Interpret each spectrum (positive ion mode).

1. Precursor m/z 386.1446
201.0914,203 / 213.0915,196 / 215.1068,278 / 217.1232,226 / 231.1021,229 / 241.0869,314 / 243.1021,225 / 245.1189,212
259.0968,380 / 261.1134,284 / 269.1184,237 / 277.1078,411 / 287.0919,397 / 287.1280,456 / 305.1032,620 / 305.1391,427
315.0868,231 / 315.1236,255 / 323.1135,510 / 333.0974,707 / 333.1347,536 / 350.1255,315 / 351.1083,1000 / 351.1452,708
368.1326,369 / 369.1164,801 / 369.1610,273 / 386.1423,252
Ion C17H24NO9+, likely [M+NH4]+ of C17H20O9; structure open. (p = 0.95). Observed at 3.7 min.
Peak formulas, by exact mass: 201.0914: C13H13O2+; 213.0915: C14H13O2+; 215.1068: C14H15O2+; 217.1232: C14H17O2+; 231.1021: C14H15O3+; 241.0869: C15H13O3+; 243.1021: C15H15O3+; 259.0968: C15H15O4+; 261.1134: C15H17O4+; 277.1078: C15H17O5+; 287.0919: C16H15O5+; 305.1032: C16H17O6+; 315.0868: C17H15O6+; 323.1135: C16H19O7+; 333.0974: C17H17O7+; 351.1083: C17H19O8+; 386.1423: precursor

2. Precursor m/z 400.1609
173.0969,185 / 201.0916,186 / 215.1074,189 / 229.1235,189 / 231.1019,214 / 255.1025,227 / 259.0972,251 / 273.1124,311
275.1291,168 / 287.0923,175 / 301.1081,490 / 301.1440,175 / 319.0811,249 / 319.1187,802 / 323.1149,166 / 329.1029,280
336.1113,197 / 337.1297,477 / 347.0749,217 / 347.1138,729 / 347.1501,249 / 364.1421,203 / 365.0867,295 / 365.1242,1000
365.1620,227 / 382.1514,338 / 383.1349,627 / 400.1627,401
Composition C18H26NO9+; not identified further. (p = 1.00). Observed at 3.7 min.
Peak formulas, by exact mass: 173.0969: C12H13O+; 201.0916: C13H13O2+; 215.1074: C14H15O2+; 229.1235: C15H17O2+; 231.1019: C14H15O3+; 255.1025: C16H15O3+; 259.0972: C15H15O4+; 273.1124: C16H17O4+; 275.1291: C16H19O4+; 287.0923: C16H15O5+; 301.1081: C17H17O5+; 319.0811: C16H15O7+; 319.1187: C17H19O6+; 329.1029: C18H17O6+; 337.1297: C17H21O7+; 347.1138: C18H19O7+; 365.1242: C18H21O8+; 382.1514: C18H24NO8+; 383.1349: C18H23O9+; 400.1627: precursor

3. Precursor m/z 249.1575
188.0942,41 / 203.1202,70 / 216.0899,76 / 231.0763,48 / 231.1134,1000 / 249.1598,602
Unknown. Observed at 3.3 min.

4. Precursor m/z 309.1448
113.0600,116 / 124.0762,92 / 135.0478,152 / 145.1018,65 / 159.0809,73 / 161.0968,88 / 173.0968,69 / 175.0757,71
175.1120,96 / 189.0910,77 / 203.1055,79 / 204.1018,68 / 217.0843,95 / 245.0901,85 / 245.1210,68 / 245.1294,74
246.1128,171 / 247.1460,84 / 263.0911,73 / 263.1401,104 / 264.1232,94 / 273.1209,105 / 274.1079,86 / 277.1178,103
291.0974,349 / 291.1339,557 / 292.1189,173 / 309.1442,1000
Composition C15H21N2O5+; not identified further. (p = 0.99). Observed at 3.6 min.
Peak formulas, by exact mass: 113.0600: C6H9O2+; 124.0762: C7H10NO+; 145.1018: C11H13+; 159.0809: C11H11O+; 161.0968: C11H13O+; 173.0968: C12H13O+; 175.0757: C11H11O2+; 175.1120: C12H15O+; 189.0910: C12H13O2+; 204.1018: C12H14NO2+; 245.1294: C14H17N2O2+; 246.1128: C14H16NO3+; 263.0911: C14H15O5+; 263.1401: C14H19N2O3+; 264.1232: C14H18NO4+; 274.1079: C15H16NO4+; 277.1178: C14H17N2O4+; 291.1339: C15H19N2O4+; 292.1189: C15H18NO5+; 309.1442: precursor

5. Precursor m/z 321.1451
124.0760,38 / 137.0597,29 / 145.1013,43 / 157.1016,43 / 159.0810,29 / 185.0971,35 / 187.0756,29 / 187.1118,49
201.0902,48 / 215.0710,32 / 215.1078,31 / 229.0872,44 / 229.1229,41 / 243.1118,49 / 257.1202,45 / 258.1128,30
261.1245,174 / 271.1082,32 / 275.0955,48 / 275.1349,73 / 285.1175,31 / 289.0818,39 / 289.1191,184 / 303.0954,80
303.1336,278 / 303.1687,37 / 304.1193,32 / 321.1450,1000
Composition C16H21N2O5+; not identified further. (p = 1.00). Observed at 3.4 min.
Peak formulas, by exact mass: 124.0760: C7H10NO+; 137.0597: C8H9O2+; 145.1013: C11H13+; 157.1016: C12H13+; 159.0810: C11H11O+; 185.0971: C13H13O+; 187.0756: C12H11O2+; 187.1118: C13H15O+; 215.0710: C13H11O3+; 215.1078: C14H15O2+; 229.0872: C14H13O3+; 229.1229: C15H17O2+; 258.1128: C15H16NO3+; 261.1245: C14H17N2O3+; 271.1082: C15H15N2O3+; 289.1191: C15H17N2O4+; 303.1336: C16H19N2O4+; 304.1193: C16H18NO5+; 321.1450: precursor

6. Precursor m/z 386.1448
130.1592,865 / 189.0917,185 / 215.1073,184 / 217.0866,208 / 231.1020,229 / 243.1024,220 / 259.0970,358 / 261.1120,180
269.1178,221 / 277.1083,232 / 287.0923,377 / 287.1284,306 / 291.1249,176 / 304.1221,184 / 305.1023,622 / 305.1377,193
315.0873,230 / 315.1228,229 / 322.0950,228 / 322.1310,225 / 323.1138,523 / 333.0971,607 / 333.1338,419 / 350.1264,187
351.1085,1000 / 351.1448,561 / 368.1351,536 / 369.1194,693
Composition C17H24NO9+; not identified further. (p = 1.00). Observed at 3.3 min.
Peak formulas, by exact mass: 189.0917: C12H13O2+; 215.1073: C14H15O2+; 217.0866: C13H13O3+; 231.1020: C14H15O3+; 243.1024: C15H15O3+; 259.0970: C15H15O4+; 261.1120: C15H17O4+; 277.1083: C15H17O5+; 287.0923: C16H15O5+; 305.1023: C16H17O6+; 315.0873: C17H15O6+; 323.1138: C16H19O7+; 333.0971: C17H17O7+; 351.1085: C17H19O8+; 368.1351: C17H22NO8+; 369.1194: C17H21O9+

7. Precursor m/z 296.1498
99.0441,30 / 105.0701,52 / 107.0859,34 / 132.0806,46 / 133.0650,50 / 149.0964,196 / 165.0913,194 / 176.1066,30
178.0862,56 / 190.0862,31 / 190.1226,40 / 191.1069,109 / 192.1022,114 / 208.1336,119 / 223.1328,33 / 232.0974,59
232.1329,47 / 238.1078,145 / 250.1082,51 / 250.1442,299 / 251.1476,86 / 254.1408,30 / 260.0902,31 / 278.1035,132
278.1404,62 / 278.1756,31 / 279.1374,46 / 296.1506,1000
Ion C15H22NO5+, likely [M+H]+ of C15H21NO5; structure open. (p = 0.89). Observed at 3.5 min.
Peak formulas, by exact mass: 99.0441: C5H7O2+; 105.0701: C8H9+; 107.0859: C8H11+; 132.0806: C9H10N+; 133.0650: C9H9O+; 149.0964: C10H13O+; 165.0913: C10H13O2+; 176.1066: C11H14NO+; 178.0862: C10H12NO2+; 190.0862: C11H12NO2+; 190.1226: C12H16NO+; 191.1069: C12H15O2+; 192.1022: C11H14NO2+; 208.1336: C12H18NO2+; 223.1328: C13H19O3+; 232.0974: C13H14NO3+; 232.1329: C14H18NO2+; 238.1078: C12H16NO4+; 250.1082: C13H16NO4+; 250.1442: C14H20NO3+; 296.1506: precursor

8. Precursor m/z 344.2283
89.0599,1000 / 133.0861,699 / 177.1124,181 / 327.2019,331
Best structure, with high confidence: heptaethylene glycol, OCCOCCOCCOCCOCCOCCOCCO (C14H30O8, [M+NH4]+). (p = 0.96). Observed at 3.5 min.
Ranked candidates for C14H30O8 [M+NH4]+: heptaethylene glycol, OCCOCCOCCOCCOCCOCCOCCO 0.96; not listed 0.04
Peak formulas, by exact mass: 89.0599: C4H9O2+ (piece *CCOCCO); 133.0861: C6H13O3+ (piece *CCOCCOCCO); 177.1124: C8H17O4+ (piece *CCOCCOCCOCCO); 327.2019: C14H31O8+

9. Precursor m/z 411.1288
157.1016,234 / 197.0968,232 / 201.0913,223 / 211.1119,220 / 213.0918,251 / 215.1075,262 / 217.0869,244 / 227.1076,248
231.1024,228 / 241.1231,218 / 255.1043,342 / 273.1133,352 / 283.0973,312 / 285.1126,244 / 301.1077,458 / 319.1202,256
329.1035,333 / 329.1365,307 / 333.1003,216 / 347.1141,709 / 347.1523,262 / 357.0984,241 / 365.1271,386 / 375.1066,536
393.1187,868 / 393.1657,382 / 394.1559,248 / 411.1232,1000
Unknown. Observed at 3.7 min.

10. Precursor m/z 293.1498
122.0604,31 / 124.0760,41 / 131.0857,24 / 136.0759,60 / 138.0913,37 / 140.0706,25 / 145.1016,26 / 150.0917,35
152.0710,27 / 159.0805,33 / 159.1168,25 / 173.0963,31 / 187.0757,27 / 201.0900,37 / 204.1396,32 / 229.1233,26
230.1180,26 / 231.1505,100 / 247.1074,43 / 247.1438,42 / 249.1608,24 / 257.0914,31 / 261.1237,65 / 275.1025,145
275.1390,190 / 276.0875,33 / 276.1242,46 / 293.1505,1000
Composition C15H21N2O4+; not identified further. (p = 0.97). Observed at 3.5 min.
Peak formulas, by exact mass: 122.0604: C7H8NO+; 124.0760: C7H10NO+; 131.0857: C10H11+; 136.0759: C8H10NO+; 138.0913: C8H12NO+; 140.0706: C7H10NO2+; 145.1016: C11H13+; 150.0917: C9H12NO+; 152.0710: C8H10NO2+; 159.0805: C11H11O+; 159.1168: C12H15+; 173.0963: C12H13O+; 187.0757: C12H11O2+; 230.1180: C14H16NO2+; 247.1074: C13H15N2O3+; 247.1438: C14H19N2O2+; 249.1608: C14H21N2O2+; 261.1237: C14H17N2O3+; 275.1390: C15H19N2O3+; 276.1242: C15H18NO4+; 293.1505: precursor

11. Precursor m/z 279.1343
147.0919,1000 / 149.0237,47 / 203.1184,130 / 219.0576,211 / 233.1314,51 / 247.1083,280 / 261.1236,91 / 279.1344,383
Composition C14H19N2O4+; not identified further. Class: Nucleoside and nucleotide analogues. (p = 0.99). Observed at 3.6 min.
Peak formulas, by exact mass: 147.0919: C9H11N2+; 149.0237: C8H5O3+; 203.1184: C12H15N2O+; 247.1083: C13H15N2O3+; 261.1236: C14H17N2O3+; 279.1344: precursor

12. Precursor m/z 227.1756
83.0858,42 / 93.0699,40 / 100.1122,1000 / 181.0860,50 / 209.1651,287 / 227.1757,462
Composition C12H23N2O2+; not identified further. (p = 0.99). Observed at 3.3 min.
Peak formulas, by exact mass: 83.0858: C6H11+; 93.0699: C7H9+; 100.1122: C6H14N+; 209.1651: C12H21N2O+; 227.1757: precursor

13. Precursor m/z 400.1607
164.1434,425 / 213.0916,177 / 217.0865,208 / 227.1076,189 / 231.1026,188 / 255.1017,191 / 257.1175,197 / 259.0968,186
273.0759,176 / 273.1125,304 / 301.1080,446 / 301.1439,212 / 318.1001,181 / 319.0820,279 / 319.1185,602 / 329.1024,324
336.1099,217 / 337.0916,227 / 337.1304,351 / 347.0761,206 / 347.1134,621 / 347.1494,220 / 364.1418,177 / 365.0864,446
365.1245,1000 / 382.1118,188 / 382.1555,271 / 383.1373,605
Composition C18H26NO9+; not identified further. (p = 1.00). Observed at 3.4 min.
Peak formulas, by exact mass: 164.1434: C11H18N+; 213.0916: C14H13O2+; 217.0865: C13H13O3+; 227.1076: C15H15O2+; 231.1026: C14H15O3+; 255.1017: C16H15O3+; 257.1175: C16H17O3+; 259.0968: C15H15O4+; 273.0759: C15H13O5+; 273.1125: C16H17O4+; 301.1080: C17H17O5+; 319.0820: C16H15O7+; 319.1185: C17H19O6+; 329.1024: C18H17O6+; 337.0916: C16H17O8+; 347.1134: C18H19O7+; 365.1245: C18H21O8+

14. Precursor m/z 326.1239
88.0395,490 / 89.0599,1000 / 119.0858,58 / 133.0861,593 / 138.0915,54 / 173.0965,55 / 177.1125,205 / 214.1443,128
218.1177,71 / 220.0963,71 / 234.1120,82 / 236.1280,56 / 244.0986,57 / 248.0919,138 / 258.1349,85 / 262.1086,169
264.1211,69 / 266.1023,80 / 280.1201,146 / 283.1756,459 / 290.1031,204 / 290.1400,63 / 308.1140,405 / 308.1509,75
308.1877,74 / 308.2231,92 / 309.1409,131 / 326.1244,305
Ion C15H20NO7+, likely [M+H]+ of C15H19NO7; structure open. (p = 0.90). Observed at 3.5 min.
Peak formulas, by exact mass: 88.0395: C3H6NO2+; 89.0599: C4H9O2+; 119.0858: C9H11+; 133.0861: C6H13O3+; 138.0915: C8H12NO+; 173.0965: C12H13O+; 218.1177: C13H16NO2+; 220.0963: C12H14NO3+; 234.1120: C13H16NO3+; 236.1280: C13H18NO3+; 248.0919: C13H14NO4+; 262.1086: C14H16NO4+; 266.1023: C13H16NO5+; 290.1031: C15H16NO5+; 308.1140: C15H18NO6+; 326.1244: precursor

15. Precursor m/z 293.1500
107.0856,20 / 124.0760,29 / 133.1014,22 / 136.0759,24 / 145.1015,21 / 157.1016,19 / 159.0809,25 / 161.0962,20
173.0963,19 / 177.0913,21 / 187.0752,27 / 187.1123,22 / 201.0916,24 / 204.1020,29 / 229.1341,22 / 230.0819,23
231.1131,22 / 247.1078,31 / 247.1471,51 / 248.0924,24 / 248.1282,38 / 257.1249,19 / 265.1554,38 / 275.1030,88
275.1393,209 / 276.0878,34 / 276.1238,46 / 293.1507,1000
Composition C15H21N2O4+; not identified further. (p = 1.00). Observed at 3.4 min.
Peak formulas, by exact mass: 107.0856: C8H11+; 124.0760: C7H10NO+; 133.1014: C10H13+; 136.0759: C8H10NO+; 145.1015: C11H13+; 157.1016: C12H13+; 159.0809: C11H11O+; 161.0962: C11H13O+; 173.0963: C12H13O+; 177.0913: C11H13O2+; 187.0752: C12H11O2+; 187.1123: C13H15O+; 201.0916: C13H13O2+; 204.1020: C12H14NO2+; 229.1341: C14H17N2O+; 230.0819: C13H12NO3+; 231.1131: C13H15N2O2+; 247.1078: C13H15N2O3+; 248.0924: C13H14NO4+; 248.1282: C14H18NO3+; 265.1554: C14H21N2O3+; 275.1393: C15H19N2O3+; 276.1238: C15H18NO4+; 293.1507: precursor

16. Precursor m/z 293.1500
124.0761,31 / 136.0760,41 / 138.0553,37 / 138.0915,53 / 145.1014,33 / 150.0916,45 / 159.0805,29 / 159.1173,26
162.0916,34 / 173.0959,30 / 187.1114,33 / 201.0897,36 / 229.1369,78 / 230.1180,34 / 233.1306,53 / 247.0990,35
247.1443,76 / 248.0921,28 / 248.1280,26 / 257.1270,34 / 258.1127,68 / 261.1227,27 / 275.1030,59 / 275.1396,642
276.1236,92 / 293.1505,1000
Composition C15H21N2O4+; not identified further. (p = 1.00). Observed at 3.7 min.
Peak formulas, by exact mass: 124.0761: C7H10NO+; 136.0760: C8H10NO+; 138.0553: C7H8NO2+; 138.0915: C8H12NO+; 145.1014: C11H13+; 150.0916: C9H12NO+; 159.0805: C11H11O+; 159.1173: C12H15+; 162.0916: C10H12NO+; 173.0959: C12H13O+; 187.1114: C13H15O+; 230.1180: C14H16NO2+; 247.1443: C14H19N2O2+; 248.0921: C13H14NO4+; 248.1280: C14H18NO3+; 258.1127: C15H16NO3+; 275.1396: C15H19N2O3+; 276.1236: C15H18NO4+; 293.1505: precursor

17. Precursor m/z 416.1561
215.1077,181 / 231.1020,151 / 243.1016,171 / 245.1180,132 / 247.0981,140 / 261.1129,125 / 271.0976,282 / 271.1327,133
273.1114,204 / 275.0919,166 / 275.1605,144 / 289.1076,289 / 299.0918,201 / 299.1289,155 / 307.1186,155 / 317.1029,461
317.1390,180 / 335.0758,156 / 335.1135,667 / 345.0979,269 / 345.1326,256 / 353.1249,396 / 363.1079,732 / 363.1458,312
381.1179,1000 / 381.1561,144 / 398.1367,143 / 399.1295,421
Ion C18H26NO10+, likely [M+NH4]+ of C18H22O10; structure open. (p = 0.98). Observed at 3.5 min.
Peak formulas, by exact mass: 215.1077: C14H15O2+; 231.1020: C14H15O3+; 243.1016: C15H15O3+; 245.1180: C15H17O3+; 261.1129: C15H17O4+; 271.0976: C16H15O4+; 271.1327: C17H19O3+; 275.0919: C15H15O5+; 289.1076: C16H17O5+; 299.0918: C17H15O5+; 307.1186: C16H19O6+; 317.1029: C17H17O6+; 335.0758: C16H15O8+; 335.1135: C17H19O7+; 345.0979: C18H17O7+; 363.1079: C18H19O8+; 381.1179: C18H21O9+; 399.1295: C18H23O10+

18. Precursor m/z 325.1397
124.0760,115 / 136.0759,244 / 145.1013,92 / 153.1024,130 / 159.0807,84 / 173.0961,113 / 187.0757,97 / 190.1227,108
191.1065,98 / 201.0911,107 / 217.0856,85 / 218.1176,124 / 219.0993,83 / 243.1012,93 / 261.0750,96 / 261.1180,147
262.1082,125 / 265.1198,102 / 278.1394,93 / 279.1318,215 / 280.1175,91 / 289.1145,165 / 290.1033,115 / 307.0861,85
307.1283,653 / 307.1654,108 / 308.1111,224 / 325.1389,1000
Composition C15H21N2O6+; not identified further. (p = 0.99). Observed at 3.3 min.
Peak formulas, by exact mass: 124.0760: C7H10NO+; 136.0759: C8H10NO+; 145.1013: C11H13+; 153.1024: C8H13N2O+; 159.0807: C11H11O+; 173.0961: C12H13O+; 187.0757: C12H11O2+; 190.1227: C12H16NO+; 191.1065: C12H15O2+; 201.0911: C13H13O2+; 217.0856: C13H13O3+; 218.1176: C13H16NO2+; 262.1082: C14H16NO4+; 280.1175: C14H18NO5+; 290.1033: C15H16NO5+; 307.1283: C15H19N2O5+; 325.1389: precursor

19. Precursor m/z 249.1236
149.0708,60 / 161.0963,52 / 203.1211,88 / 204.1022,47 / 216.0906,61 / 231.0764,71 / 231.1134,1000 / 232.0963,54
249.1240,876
Composition C13H17N2O3+; not identified further. (p = 1.00). Observed at 3.3 min.
Ranked candidates for C13H16N2O3 [M+H]+: CC1=C(N2CC2)C(=O)C(CCO)=C(N2CC2)C1=O 0.07; Cc1c(CO)c2c(n1C)C(=O)C=C(N(C)C)C2=O 0.07; not listed 0.86
Peak formulas, by exact mass: 149.0708: C8H9N2O+; 161.0963: C11H13O+; 204.1022: C12H14NO2+; 231.1134: C13H15N2O2+; 232.0963: C13H14NO3+; 249.1240: precursor

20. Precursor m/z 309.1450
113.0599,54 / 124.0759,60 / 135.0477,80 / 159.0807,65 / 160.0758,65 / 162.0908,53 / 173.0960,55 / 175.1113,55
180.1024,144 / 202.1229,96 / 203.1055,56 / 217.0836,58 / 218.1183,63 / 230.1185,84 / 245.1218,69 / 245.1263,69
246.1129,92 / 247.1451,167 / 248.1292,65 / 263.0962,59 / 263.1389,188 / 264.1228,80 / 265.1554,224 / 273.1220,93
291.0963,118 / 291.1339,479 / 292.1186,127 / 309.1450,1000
Composition C15H21N2O5+; not identified further. (p = 1.00). Observed at 3.4 min.
Peak formulas, by exact mass: 113.0599: C6H9O2+; 124.0759: C7H10NO+; 159.0807: C11H11O+; 160.0758: C10H10NO+; 162.0908: C10H12NO+; 173.0960: C12H13O+; 175.1113: C12H15O+; 180.1024: C10H14NO2+; 202.1229: C13H16NO+; 218.1183: C13H16NO2+; 230.1185: C14H16NO2+; 246.1129: C14H16NO3+; 247.1451: C14H19N2O2+; 248.1292: C14H18NO3+; 263.1389: C14H19N2O3+; 264.1228: C14H18NO4+; 265.1554: C14H21N2O3+; 291.1339: C15H19N2O4+; 292.1186: C15H18NO5+; 309.1450: precursor

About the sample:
Source given for the study: environmental samples
Acquired on: Q Exactive
Study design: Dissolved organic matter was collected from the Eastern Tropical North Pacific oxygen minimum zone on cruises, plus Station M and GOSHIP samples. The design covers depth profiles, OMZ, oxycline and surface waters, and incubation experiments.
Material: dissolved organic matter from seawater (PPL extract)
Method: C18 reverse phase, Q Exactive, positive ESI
Extract: solid phase extraction (PPL), methanol
Project: Lab ETNP 2017 and 2018
